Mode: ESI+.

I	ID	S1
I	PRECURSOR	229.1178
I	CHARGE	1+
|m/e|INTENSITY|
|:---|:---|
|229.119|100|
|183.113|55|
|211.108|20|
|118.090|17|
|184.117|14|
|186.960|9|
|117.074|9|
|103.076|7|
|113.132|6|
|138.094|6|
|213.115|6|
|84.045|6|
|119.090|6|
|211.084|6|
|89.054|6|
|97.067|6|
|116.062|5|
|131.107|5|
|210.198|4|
Fragments: 211.108 C10H15N2O3+, 183.113 C9H15N2O2+, 113.132 C8H17+, 103.076 C5H11O2+. Ion C10H17N2O4+, likely [M+H]+ of C10H16N2O4; structure open. RT 91 s.
Possible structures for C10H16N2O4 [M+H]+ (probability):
  Pyroglutamylvaline, CC(C)C(NC(=O)C1CCC(=O)N1)C(=O)O, p=39%
  other, p=61%

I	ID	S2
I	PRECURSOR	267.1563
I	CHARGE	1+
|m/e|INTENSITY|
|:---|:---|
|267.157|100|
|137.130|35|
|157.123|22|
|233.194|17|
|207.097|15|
Ion formula C13H24NaO4+; adduct and structure open. RT 254 s.

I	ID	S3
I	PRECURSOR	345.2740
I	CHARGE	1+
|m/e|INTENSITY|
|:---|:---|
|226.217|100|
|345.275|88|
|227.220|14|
Ion formula C18H37N2O4+; adduct and structure open. Class: Carboxylic acids and derivatives. RT 272 s.
Possible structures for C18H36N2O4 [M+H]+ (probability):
  CCCCCCCCCCCC(=O)NCCN(CCO)CC(=O)O, p=15%
  other, p=85%

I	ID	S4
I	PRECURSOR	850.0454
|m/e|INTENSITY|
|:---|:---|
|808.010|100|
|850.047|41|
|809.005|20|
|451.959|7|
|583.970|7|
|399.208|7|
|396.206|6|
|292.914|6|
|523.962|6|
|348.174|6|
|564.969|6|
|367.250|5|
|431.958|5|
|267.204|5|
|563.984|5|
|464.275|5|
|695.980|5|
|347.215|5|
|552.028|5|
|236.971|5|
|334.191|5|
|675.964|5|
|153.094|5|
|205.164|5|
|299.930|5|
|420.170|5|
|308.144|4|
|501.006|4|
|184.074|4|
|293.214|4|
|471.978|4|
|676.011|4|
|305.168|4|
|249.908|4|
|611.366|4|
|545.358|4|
No annotation. RT 356 s.

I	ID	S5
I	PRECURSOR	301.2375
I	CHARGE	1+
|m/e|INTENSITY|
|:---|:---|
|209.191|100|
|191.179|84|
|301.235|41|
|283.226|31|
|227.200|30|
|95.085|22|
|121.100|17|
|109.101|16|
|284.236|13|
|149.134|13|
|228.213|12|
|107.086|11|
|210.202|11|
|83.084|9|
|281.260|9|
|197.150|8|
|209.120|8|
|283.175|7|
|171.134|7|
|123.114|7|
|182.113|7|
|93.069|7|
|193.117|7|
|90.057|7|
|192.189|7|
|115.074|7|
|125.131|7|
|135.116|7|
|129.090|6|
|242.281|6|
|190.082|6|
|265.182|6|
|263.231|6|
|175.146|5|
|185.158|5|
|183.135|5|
Peaks explained: 283.226 C17H31O3+, 209.191 C14H25O+, 191.179 C14H23+. Ion formula C17H33O4+; adduct and structure open. Class: Glycerolipids. RT 368 s.

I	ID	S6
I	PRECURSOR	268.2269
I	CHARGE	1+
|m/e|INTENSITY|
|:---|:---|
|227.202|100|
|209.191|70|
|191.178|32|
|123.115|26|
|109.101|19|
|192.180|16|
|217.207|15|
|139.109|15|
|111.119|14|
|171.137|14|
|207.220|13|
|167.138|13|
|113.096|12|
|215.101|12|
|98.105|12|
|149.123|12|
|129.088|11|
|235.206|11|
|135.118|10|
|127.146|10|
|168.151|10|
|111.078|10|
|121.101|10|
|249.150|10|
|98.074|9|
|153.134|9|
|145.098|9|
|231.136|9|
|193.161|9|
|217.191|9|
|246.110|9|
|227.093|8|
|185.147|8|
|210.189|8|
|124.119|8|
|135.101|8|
Assigned ions: 227.202 C14H27O2+, 209.191 C14H25O+, 191.178 C14H23+, 123.115 C9H15+. Ion formula C16H30NO2+; adduct and structure open. RT 396 s.

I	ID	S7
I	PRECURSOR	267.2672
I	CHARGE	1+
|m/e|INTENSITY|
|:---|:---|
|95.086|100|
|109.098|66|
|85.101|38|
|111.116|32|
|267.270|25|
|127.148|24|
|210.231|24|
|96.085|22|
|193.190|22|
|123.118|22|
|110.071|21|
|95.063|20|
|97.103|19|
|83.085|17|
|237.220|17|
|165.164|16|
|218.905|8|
Fragment formulas: 95.086 C7H11+, 85.101 C6H13+. Ion formula C18H35O+; adduct and structure open. RT 494 s.

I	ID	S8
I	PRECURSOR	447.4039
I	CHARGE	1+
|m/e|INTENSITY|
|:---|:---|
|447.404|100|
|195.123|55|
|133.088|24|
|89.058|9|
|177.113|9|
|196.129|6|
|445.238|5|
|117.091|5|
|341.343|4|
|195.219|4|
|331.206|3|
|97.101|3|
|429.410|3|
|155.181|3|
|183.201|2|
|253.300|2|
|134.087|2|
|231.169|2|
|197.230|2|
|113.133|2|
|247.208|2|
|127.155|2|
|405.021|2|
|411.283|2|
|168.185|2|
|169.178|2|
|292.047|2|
Assigned ions: 195.123 C8H19O5+, 117.091 C6H13O2+. Ion C26H55O5+, likely [M+H]+ of C26H54O5; structure open. RT 518 s.
Possible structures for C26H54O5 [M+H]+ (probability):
  2-[2-[2-(2-octadecoxyethoxy)ethoxy]ethoxy]ethanol, CCCCCCCCCCCCCCCCCCOCCOCCOCCOCCO, p=49%
  other, p=51%

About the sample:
Organism or sample type: Homo sapiens
MS platform: maXis
Preparation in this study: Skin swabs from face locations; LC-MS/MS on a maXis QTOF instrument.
Time: day 14, 24 hours after use
Material: facial skin swab
Treatment: Colgate facial cleanser
Title: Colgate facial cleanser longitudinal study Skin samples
Tags: Facial cleanser, skin, temporal
